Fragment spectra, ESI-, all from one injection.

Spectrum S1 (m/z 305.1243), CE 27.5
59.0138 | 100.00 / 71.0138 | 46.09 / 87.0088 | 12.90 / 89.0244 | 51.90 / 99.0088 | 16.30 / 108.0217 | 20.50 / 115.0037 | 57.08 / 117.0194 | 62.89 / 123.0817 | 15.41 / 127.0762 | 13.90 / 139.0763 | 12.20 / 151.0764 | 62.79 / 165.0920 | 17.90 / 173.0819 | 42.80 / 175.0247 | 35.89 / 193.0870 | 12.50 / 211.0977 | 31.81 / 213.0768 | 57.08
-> Ion C13H21O8-, likely [M-H]- of C13H22O8; structure open. Confidence 0.85.
Assigned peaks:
- m/z 59.0138 C2H3O2-
- m/z 71.0138 C3H3O2-
- m/z 87.0088 C3H3O3-
- m/z 89.0244 C3H5O3-
- m/z 99.0088 C4H3O3-
- m/z 108.0217 C6H4O2-•
- m/z 115.0037 C4H3O4-
- m/z 117.0194 C4H5O4-
- m/z 123.0817 C8H11O-
- m/z 127.0762 C7H11O2-
- m/z 139.0763 C8H11O2-
- m/z 151.0764 C9H11O2-
- m/z 165.0920 C10H13O2-
- m/z 173.0819 C8H13O4-
- m/z 175.0247 C6H7O6-
- m/z 193.0870 C11H13O3-
- m/z 211.0977 C11H15O4- (C2H6O4 lost)
- m/z 213.0768 C10H13O5- (C3H8O3 lost)

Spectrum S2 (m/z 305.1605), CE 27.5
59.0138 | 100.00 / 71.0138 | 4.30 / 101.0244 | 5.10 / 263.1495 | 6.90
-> Ion formula C14H25O7-; adduct and structure open. Class: Fatty Acyls. Confidence 1.00.
Assigned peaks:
- m/z 59.0138 C2H3O2-
- m/z 71.0138 C3H3O2-
- m/z 101.0244 C4H5O3-
- m/z 263.1495 C12H23O6- (C2H2O lost)

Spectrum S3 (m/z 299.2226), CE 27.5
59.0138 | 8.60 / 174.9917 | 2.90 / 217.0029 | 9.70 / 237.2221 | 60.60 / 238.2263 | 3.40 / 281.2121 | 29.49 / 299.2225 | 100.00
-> Ion C17H31O4-, likely [M-H]- of C17H32O4; structure open. Class: Fatty Acyls. Confidence 0.98.
Assigned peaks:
- m/z 59.0138 C2H3O2-
- m/z 237.2221 C16H29O- (CH2O3 lost)
- m/z 281.2121 C17H29O3- (H2O lost)
- m/z 299.2225 C17H31O4- (precursor)
Chance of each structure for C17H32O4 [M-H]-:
- Heptadecanedioic acid, O=C(O)CCCCCCCCCCCCCCCC(=O)O 0.48
- other 0.52

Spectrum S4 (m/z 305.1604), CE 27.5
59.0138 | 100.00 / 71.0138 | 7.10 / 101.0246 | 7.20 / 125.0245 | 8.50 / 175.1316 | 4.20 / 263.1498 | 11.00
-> Ion formula C14H25O7-; adduct and structure open. Class: Fatty Acyls. Confidence 1.00.
Assigned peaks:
- m/z 59.0138 C2H3O2-
- m/z 71.0138 C3H3O2-
- m/z 101.0246 C4H5O3-
- m/z 125.0245 C6H5O3-
- m/z 263.1498 C12H23O6- (C2H2O lost)

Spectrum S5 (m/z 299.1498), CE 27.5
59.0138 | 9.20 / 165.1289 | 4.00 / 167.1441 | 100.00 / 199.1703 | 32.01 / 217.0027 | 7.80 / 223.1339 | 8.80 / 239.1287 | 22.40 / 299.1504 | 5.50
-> Ion formula C15H23O6-; adduct and structure open. Confidence 0.99.
Assigned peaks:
- m/z 59.0138 C2H3O2-
- m/z 165.1289 C11H17O-
- m/z 167.1441 C11H19O-
- m/z 199.1703 C12H23O2- (C3O4 lost)
- m/z 223.1339 C13H19O3- (C2H4O3 lost)
- m/z 239.1287 C13H19O4- (C2H4O2 lost)
- m/z 299.1504 C15H23O6- (precursor)

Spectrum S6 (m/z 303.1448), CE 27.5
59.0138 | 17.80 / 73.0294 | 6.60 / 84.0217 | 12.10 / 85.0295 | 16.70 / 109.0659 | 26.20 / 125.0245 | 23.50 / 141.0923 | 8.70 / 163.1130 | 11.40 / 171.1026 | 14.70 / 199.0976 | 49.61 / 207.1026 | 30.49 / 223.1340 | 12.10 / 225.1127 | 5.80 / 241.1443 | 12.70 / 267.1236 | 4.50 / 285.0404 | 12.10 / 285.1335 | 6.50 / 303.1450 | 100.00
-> Ion C14H23O7-, likely [M-H]- of C14H24O7; structure open. Confidence 0.99.
Assigned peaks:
- m/z 59.0138 C2H3O2-
- m/z 73.0294 C3H5O2-
- m/z 85.0295 C4H5O2-
- m/z 109.0659 C7H9O-
- m/z 125.0245 C6H5O3-
- m/z 141.0923 C8H13O2-
- m/z 163.1130 C11H15O-
- m/z 171.1026 C9H15O3-
- m/z 199.0976 C10H15O4-
- m/z 207.1026 C12H15O3- (C2H8O4 lost)
- m/z 223.1340 C13H19O3- (CH4O4 lost)
- m/z 225.1127 C12H17O4- (C2H6O3 lost)
- m/z 241.1443 C13H21O4- (CH2O3 lost)
- m/z 267.1236 C14H19O5- (2 H2O lost)
- m/z 285.1335 C14H21O6- (H2O lost)
- m/z 303.1450 C14H23O7- (precursor)

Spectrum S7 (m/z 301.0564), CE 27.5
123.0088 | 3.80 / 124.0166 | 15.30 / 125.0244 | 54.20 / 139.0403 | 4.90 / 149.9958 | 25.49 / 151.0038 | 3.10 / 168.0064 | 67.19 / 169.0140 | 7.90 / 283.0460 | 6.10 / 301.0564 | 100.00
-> Ion C12H13O9-, likely [M-H]- of C12H14O9; structure open. Confidence 0.99.
Assigned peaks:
- m/z 124.0166 C6H4O3-•
- m/z 125.0244 C6H5O3-
- m/z 139.0403 C7H7O3-
- m/z 168.0064 C7H4O5-•
- m/z 169.0140 C7H5O5-
- m/z 283.0460 C12H11O8- (H2O lost)
- m/z 301.0564 C12H13O9- (precursor)

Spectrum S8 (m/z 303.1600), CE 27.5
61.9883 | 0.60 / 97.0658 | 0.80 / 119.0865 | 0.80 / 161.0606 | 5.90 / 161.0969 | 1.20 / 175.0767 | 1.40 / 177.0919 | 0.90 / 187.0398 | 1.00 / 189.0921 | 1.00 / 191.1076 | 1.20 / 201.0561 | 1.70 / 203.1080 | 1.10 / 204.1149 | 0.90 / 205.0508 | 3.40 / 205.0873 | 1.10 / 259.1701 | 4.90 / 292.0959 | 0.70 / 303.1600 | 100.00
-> Ion formula C18H23O4-; adduct and structure open. Confidence 1.00.
Assigned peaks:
- m/z 97.0658 C6H9O-
- m/z 119.0865 C9H11-
- m/z 161.0606 C10H9O2-
- m/z 161.0969 C11H13O-
- m/z 175.0767 C11H11O2-
- m/z 177.0919 C11H13O2-
- m/z 187.0398 C11H7O3-
- m/z 189.0921 C12H13O2-
- m/z 191.1076 C12H15O2-
- m/z 201.0561 C12H9O3-
- m/z 203.1080 C13H15O2-
- m/z 204.1149 C13H16O2-•
- m/z 205.0508 C11H9O4- (C7H14 lost)
- m/z 205.0873 C12H13O3- (C6H10O lost)
- m/z 259.1701 C17H23O2- (CO2 lost)
- m/z 303.1600 C18H23O4- (precursor)

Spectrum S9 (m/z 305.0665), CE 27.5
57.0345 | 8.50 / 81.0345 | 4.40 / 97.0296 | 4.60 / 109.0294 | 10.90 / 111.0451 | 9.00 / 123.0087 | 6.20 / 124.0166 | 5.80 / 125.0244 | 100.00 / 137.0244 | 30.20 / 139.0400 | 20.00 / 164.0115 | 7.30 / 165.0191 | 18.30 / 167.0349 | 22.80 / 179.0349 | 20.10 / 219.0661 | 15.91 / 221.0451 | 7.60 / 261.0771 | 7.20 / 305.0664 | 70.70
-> [M-H]-, C15H14O7, Oc1cc(O)c2c(c1)OC(c1cc(O)c(O)c(O)c1)C(O)C2, Epigallocatechin [level 2]. (Flavonoids).
Assigned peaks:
- m/z 57.0345 C3H5O-
- m/z 81.0345 C5H5O-
- m/z 97.0296 C5H5O2-
- m/z 109.0294 C6H5O2-
- m/z 111.0451 C6H7O2-
- m/z 125.0244 C6H5O3- (*c1cc(O)c(O)c(O)c1)
- m/z 137.0244 C7H5O3-
- m/z 139.0400 C7H7O3-
- m/z 165.0191 C8H5O4-
- m/z 167.0349 C8H7O4-
- m/z 179.0349 C9H7O4- (*C1Oc2cc(O)cc(O)c2CC1O)
- m/z 219.0661 C12H11O4- (C3H2O3 lost)
- m/z 221.0451 C11H9O5- (C4H4O2 lost)
- m/z 261.0771 C14H13O5- (CO2 lost)
- m/z 305.0664 C15H13O7- (precursor)

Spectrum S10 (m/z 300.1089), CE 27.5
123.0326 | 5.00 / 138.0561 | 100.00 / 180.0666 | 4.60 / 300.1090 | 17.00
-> Ion C13H18NO7-, likely [M-H]- of C13H19NO7; structure open. Confidence 0.99.
Assigned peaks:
- m/z 138.0561 C7H8NO2-
- m/z 180.0666 C9H10NO3-
- m/z 300.1090 C13H18NO7- (precursor)
Chance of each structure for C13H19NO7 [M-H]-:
- CCC1=C(C)C(=O)N(C2OC(CO)C(O)C(O)C2O)C1=O 0.33
- other 0.67

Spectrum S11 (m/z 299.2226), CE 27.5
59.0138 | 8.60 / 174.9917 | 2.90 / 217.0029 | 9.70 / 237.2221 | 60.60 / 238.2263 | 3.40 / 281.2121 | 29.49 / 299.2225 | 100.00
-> Ion C17H31O4-, likely [M-H]- of C17H32O4; structure open. Class: Fatty Acyls. Confidence 0.98.
Assigned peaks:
- m/z 59.0138 C2H3O2-
- m/z 237.2221 C16H29O- (CH2O3 lost)
- m/z 281.2121 C17H29O3- (H2O lost)
- m/z 299.2225 C17H31O4- (precursor)
Chance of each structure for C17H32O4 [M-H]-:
- Heptadecanedioic acid, O=C(O)CCCCCCCCCCCCCCCC(=O)O 0.48
- other 0.52

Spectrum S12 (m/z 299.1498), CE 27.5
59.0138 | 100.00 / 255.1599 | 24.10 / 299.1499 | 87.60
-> Ion C15H23O6-, likely [M-H]- of C15H24O6; structure open. Confidence 0.95.
Assigned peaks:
- m/z 59.0138 C2H3O2-
- m/z 255.1599 C14H23O4- (CO2 lost)
- m/z 299.1499 C15H23O6- (precursor)

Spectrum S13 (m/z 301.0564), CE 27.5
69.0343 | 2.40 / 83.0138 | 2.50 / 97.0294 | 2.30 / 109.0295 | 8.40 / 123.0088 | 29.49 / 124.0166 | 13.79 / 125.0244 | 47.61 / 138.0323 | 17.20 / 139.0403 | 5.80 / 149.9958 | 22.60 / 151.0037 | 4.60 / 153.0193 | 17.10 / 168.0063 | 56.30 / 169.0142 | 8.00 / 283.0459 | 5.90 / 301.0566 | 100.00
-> Ion C12H13O9-, likely [M-H]- of C12H14O9; structure open. Confidence 0.95.
Assigned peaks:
- m/z 69.0343 C4H5O-
- m/z 83.0138 C4H3O2-
- m/z 97.0294 C5H5O2-
- m/z 109.0295 C6H5O2-
- m/z 124.0166 C6H4O3-•
- m/z 125.0244 C6H5O3-
- m/z 138.0323 C7H6O3-•
- m/z 139.0403 C7H7O3-
- m/z 153.0193 C7H5O4-
- m/z 168.0063 C7H4O5-•
- m/z 169.0142 C7H5O5-
- m/z 283.0459 C12H11O8- (H2O lost)
- m/z 301.0566 C12H13O9- (precursor)

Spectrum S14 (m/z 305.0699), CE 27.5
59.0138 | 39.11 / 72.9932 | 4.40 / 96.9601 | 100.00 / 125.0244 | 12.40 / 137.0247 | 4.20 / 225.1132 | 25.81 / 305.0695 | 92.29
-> Ion formula C12H17O7S-; adduct and structure open. Confidence 1.00.
Assigned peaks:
- m/z 59.0138 C2H3O2-
- m/z 72.9932 C2HO3-
- m/z 96.9601 HO4S-
- m/z 125.0244 C6H5O3-
- m/z 137.0247 C7H5O3-
- m/z 225.1132 C12H17O4- (SO3 lost)
- m/z 305.0695 C12H17O7S- (precursor)

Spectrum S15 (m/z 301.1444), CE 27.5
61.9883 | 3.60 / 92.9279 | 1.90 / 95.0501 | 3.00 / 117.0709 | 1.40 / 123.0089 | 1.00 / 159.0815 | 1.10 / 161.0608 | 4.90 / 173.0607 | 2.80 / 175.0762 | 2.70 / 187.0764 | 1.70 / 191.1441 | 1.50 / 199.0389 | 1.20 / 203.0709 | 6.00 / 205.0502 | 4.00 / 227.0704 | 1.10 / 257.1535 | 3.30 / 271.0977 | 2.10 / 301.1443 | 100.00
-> Ion formula C18H21O4-; adduct and structure open. Confidence 1.00.
Assigned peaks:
- m/z 95.0501 C6H7O-
- m/z 117.0709 C9H9-
- m/z 159.0815 C11H11O-
- m/z 161.0608 C10H9O2-
- m/z 173.0607 C11H9O2-
- m/z 175.0762 C11H11O2-
- m/z 187.0764 C12H11O2-
- m/z 203.0709 C12H11O3- (C6H10O lost)
- m/z 205.0502 C11H9O4- (C7H12 lost)
- m/z 271.0977 C16H15O4- (C2H6 lost)
- m/z 301.1443 C18H21O4- (precursor)

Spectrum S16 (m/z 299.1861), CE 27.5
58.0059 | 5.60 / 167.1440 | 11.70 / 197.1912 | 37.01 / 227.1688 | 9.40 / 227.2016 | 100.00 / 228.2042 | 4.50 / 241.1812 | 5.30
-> Ion C16H27O5-, likely [M-H]- of C16H28O5; structure open. Confidence 0.95.
Assigned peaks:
- m/z 167.1440 C11H19O-
- m/z 197.1912 C13H25O-
- m/z 227.2016 C14H27O2- (C2O3 lost)
- m/z 241.1812 C14H25O3- (C2H2O2 lost)

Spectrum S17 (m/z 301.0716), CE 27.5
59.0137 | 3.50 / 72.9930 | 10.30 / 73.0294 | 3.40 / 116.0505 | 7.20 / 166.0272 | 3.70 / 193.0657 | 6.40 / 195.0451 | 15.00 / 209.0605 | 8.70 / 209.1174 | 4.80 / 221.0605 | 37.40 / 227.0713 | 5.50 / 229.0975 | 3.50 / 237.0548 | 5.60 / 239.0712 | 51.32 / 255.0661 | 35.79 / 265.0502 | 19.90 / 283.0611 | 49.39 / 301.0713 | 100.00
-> Ion formula C16H13O6-; adduct and structure open. Confidence 0.99.
Assigned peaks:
- m/z 59.0137 C2H3O2-
- m/z 72.9930 C2HO3-
- m/z 73.0294 C3H5O2-
- m/z 193.0657 C14H9O-
- m/z 195.0451 C13H7O2-
- m/z 209.0605 C14H9O2- (C2H4O4 lost)
- m/z 221.0605 C15H9O2- (CH4O4 lost)
- m/z 227.0713 C14H11O3- (C2H2O3 lost)
- m/z 239.0712 C15H11O3- (CH2O3 lost)
- m/z 255.0661 C15H11O4- (CH2O2 lost)
- m/z 265.0502 C16H9O4- (2 H2O lost)
- m/z 283.0611 C16H11O5- (H2O lost)
- m/z 301.0713 C16H13O6- (precursor)

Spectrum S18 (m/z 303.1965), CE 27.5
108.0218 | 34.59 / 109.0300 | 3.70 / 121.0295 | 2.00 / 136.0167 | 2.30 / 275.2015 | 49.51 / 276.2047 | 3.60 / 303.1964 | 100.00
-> Ion C19H27O3-, likely [M-H]- of C19H28O3; structure open. Confidence 0.99.
Assigned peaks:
- m/z 108.0218 C6H4O2-•
- m/z 109.0300 C6H5O2-
- m/z 121.0295 C7H5O2-
- m/z 275.2015 C18H27O2- (CO lost)
- m/z 303.1964 C19H27O3- (precursor)
Chance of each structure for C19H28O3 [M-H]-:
- 2-hydroxy-6-[(2-pentan-2-ylcyclohexyl)methoxy]benzaldehyde, CCCC(C)C1CCCCC1COc1cccc(O)c1C=O 0.07
- CCCCCCC=CCCCCc1c(O)ccc(O)c1C=O (in silico) 0.06
- other 0.87

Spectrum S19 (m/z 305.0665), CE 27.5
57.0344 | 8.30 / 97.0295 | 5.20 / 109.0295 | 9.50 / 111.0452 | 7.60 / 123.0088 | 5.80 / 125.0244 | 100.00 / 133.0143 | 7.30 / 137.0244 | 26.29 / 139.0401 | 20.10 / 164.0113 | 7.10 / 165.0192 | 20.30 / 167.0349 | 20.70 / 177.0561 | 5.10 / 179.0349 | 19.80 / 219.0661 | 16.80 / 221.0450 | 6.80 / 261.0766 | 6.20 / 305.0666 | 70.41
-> C15H14O7, seen as [M-H]-. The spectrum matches Epigallocatechin, Oc1cc(O)c2c(c1)OC(c1cc(O)c(O)c(O)c1)C(O)C2 (MSI level 2). Class: Phenylpropanoids and polyketides > Flavonoids.
Assigned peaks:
- m/z 57.0344 C3H5O-
- m/z 97.0295 C5H5O2-
- m/z 109.0295 C6H5O2-
- m/z 111.0452 C6H7O2-
- m/z 125.0244 C6H5O3- (*c1cc(O)c(O)c(O)c1)
- m/z 137.0244 C7H5O3-
- m/z 139.0401 C7H7O3-
- m/z 165.0192 C8H5O4-
- m/z 167.0349 C8H7O4-
- m/z 177.0561 C10H9O3-
- m/z 179.0349 C9H7O4- (*C1Oc2cc(O)cc(O)c2CC1O)
- m/z 219.0661 C12H11O4- (C3H2O3 lost)
- m/z 221.0450 C11H9O5- (C4H4O2 lost)
- m/z 261.0766 C14H13O5- (CO2 lost)
- m/z 305.0666 C15H13O7- (precursor)

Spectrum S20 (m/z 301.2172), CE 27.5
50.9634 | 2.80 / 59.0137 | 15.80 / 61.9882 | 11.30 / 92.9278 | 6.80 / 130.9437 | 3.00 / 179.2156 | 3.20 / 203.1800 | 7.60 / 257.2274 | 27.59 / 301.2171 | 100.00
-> Ion formula C20H29O2-; adduct and structure open. Class: Fatty Acyls. Confidence 1.00.
Assigned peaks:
- m/z 59.0137 C2H3O2-
- m/z 203.1800 C15H23- (C5H6O2 lost)
- m/z 257.2274 C19H29- (CO2 lost)
- m/z 301.2171 C20H29O2- (precursor)

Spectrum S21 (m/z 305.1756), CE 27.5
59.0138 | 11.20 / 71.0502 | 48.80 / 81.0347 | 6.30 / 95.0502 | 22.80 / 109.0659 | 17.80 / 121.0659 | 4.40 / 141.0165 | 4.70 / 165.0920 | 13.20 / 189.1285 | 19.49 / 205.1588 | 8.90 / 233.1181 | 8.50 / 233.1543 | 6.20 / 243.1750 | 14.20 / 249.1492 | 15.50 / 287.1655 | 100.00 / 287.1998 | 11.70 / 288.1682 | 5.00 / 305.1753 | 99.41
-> Ion C18H25O4-, likely [M-H]- of C18H26O4; structure open. Confidence 0.99.
Assigned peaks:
- m/z 59.0138 C2H3O2-
- m/z 71.0502 C4H7O-
- m/z 81.0347 C5H5O-
- m/z 95.0502 C6H7O-
- m/z 109.0659 C7H9O-
- m/z 121.0659 C8H9O-
- m/z 165.0920 C10H13O2-
- m/z 189.1285 C13H17O-
- m/z 233.1181 C14H17O3- (C4H8O lost)
- m/z 233.1543 C15H21O2- (C3H4O2 lost)
- m/z 243.1750 C17H23O- (CH2O3 lost)
- m/z 249.1492 C15H21O3- (C3H4O lost)
- m/z 287.1655 C18H23O3- (H2O lost)
- m/z 305.1753 C18H25O4- (precursor)
Chance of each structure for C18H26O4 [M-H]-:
- CCC(O)C=CC1C(=O)C=CC1CC=CCCCCC(=O)O 0.09
- CCC(=O)C=CC1=C(CCCCCCCC(=O)O)C(=O)CC1 (in silico) 0.05
- other 0.86

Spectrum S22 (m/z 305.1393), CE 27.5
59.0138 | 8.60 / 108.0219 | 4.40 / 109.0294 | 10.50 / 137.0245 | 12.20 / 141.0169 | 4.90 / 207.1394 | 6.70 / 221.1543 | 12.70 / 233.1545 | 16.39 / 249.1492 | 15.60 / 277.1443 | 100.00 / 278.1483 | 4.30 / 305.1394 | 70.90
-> Ion C17H21O5-, likely [M-H]- of C17H22O5; structure open. Confidence 0.92.
Assigned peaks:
- m/z 59.0138 C2H3O2-
- m/z 109.0294 C6H5O2-
- m/z 137.0245 C7H5O3-
- m/z 207.1394 C13H19O2- (C4H2O3 lost)
- m/z 221.1543 C14H21O2- (C3O3 lost)
- m/z 233.1545 C15H21O2- (C2O3 lost)
- m/z 249.1492 C15H21O3- (C2O2 lost)
- m/z 277.1443 C16H21O4- (CO lost)
- m/z 305.1394 C17H21O5- (precursor)

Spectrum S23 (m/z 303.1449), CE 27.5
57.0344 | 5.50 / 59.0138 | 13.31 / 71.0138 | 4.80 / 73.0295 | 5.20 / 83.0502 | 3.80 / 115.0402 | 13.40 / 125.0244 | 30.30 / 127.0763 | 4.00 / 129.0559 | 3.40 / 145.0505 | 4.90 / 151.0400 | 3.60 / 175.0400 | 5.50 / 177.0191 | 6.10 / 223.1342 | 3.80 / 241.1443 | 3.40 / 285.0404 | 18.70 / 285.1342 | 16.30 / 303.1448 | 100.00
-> Ion C14H23O7-, likely [M-H]- of C14H24O7; structure open. Confidence 0.99.
Assigned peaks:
- m/z 57.0344 C3H5O-
- m/z 59.0138 C2H3O2-
- m/z 71.0138 C3H3O2-
- m/z 73.0295 C3H5O2-
- m/z 83.0502 C5H7O-
- m/z 115.0402 C5H7O3-
- m/z 125.0244 C6H5O3-
- m/z 127.0763 C7H11O2-
- m/z 129.0559 C6H9O3-
- m/z 145.0505 C6H9O4-
- m/z 151.0400 C8H7O3-
- m/z 223.1342 C13H19O3- (CH4O4 lost)
- m/z 241.1443 C13H21O4- (CH2O3 lost)
- m/z 285.1342 C14H21O6- (H2O lost)
- m/z 303.1448 C14H23O7- (precursor)

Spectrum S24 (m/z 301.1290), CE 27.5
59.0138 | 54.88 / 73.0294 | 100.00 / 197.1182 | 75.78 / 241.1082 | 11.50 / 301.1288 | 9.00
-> Ion formula C14H21O7-; adduct and structure open. Confidence 0.99.
Assigned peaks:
- m/z 59.0138 C2H3O2-
- m/z 73.0294 C3H5O2-
- m/z 197.1182 C11H17O3-
- m/z 241.1082 C12H17O5- (C2H4O2 lost)
- m/z 301.1288 C14H21O7- (precursor)

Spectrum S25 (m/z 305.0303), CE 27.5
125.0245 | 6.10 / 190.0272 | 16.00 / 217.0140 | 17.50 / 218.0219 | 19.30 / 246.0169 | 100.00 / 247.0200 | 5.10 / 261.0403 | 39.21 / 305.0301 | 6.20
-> Ion C14H9O8-, likely [M-H]- of C14H10O8; structure open. Confidence 0.99.
Assigned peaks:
- m/z 125.0245 C6H5O3-
- m/z 190.0272 C10H6O4-•
- m/z 218.0219 C11H6O5-•
- m/z 261.0403 C13H9O6- (CO2 lost)
- m/z 305.0301 C14H9O8- (precursor)

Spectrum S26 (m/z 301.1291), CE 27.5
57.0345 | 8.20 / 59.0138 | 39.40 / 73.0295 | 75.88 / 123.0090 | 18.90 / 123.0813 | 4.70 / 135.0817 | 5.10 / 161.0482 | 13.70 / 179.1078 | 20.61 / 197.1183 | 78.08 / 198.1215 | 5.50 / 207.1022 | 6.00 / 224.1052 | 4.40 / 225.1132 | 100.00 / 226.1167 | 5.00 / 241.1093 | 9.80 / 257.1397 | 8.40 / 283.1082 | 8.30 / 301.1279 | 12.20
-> Ion C14H21O7-, likely [M-H]- of C14H22O7; structure open. Confidence 0.92.
Assigned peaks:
- m/z 57.0345 C3H5O-
- m/z 59.0138 C2H3O2-
- m/z 73.0295 C3H5O2-
- m/z 123.0813 C8H11O-
- m/z 135.0817 C9H11O-
- m/z 179.1078 C11H15O2-
- m/z 197.1183 C11H17O3-
- m/z 207.1022 C12H15O3- (C2H6O4 lost)
- m/z 225.1132 C12H17O4- (C2H4O3 lost)
- m/z 257.1397 C13H21O5- (CO2 lost)
- m/z 301.1279 C14H21O7- (precursor)

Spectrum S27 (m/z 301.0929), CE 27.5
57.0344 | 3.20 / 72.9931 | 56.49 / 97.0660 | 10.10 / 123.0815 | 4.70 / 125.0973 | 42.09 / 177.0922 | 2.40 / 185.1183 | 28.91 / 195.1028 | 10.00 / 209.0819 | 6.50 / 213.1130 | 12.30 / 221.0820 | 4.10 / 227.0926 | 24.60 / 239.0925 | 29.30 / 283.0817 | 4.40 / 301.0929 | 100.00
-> Ion C13H17O8-, likely [M-H]- of C13H18O8; structure open. Confidence 0.99.
Assigned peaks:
- m/z 57.0344 C3H5O-
- m/z 72.9931 C2HO3-
- m/z 97.0660 C6H9O-
- m/z 123.0815 C8H11O-
- m/z 125.0973 C8H13O-
- m/z 177.0922 C11H13O2-
- m/z 185.1183 C10H17O3-
- m/z 195.1028 C11H15O3-
- m/z 209.0819 C11H13O4- (C2H4O4 lost)
- m/z 213.1130 C11H17O4- (C2O4 lost)
- m/z 221.0820 C12H13O4- (CH4O4 lost)
- m/z 227.0926 C11H15O5- (C2H2O3 lost)
- m/z 239.0925 C12H15O5- (CH2O3 lost)
- m/z 283.0817 C13H15O7- (H2O lost)
- m/z 301.0929 C13H17O8- (precursor)

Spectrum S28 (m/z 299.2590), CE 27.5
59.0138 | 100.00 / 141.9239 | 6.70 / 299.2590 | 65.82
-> Ion C18H35O3-, likely [M-H]- of C18H36O3; structure open. Confidence 0.92.
Assigned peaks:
- m/z 59.0138 C2H3O2-
- m/z 299.2590 C18H35O3- (precursor)

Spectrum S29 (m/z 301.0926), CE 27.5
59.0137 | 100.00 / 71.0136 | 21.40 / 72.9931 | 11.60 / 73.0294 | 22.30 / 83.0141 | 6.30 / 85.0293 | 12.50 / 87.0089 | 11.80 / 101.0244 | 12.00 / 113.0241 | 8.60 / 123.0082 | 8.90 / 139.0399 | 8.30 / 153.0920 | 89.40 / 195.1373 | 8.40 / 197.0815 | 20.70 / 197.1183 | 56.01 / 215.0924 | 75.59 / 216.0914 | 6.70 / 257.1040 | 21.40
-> Ion formula probably C13H17O8-. Confidence 0.89.
Assigned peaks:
- m/z 59.0137 C2H3O2-
- m/z 71.0136 C3H3O2-
- m/z 72.9931 C2HO3-
- m/z 73.0294 C3H5O2-
- m/z 83.0141 C4H3O2-
- m/z 85.0293 C4H5O2-
- m/z 87.0089 C3H3O3-
- m/z 101.0244 C4H5O3-
- m/z 113.0241 C5H5O3-
- m/z 139.0399 C7H7O3-
- m/z 153.0920 C9H13O2-
- m/z 197.0815 C10H13O4-
- m/z 215.0924 C10H15O5- (C3H2O3 lost)
- m/z 257.1040 C12H17O6- (CO2 lost)

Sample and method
Source given for the study: Ardisia japonica
Acquired on: Q Exactive
Project: Reference metabolome of Ardisia japonica, several tissues, redundant spectra removed
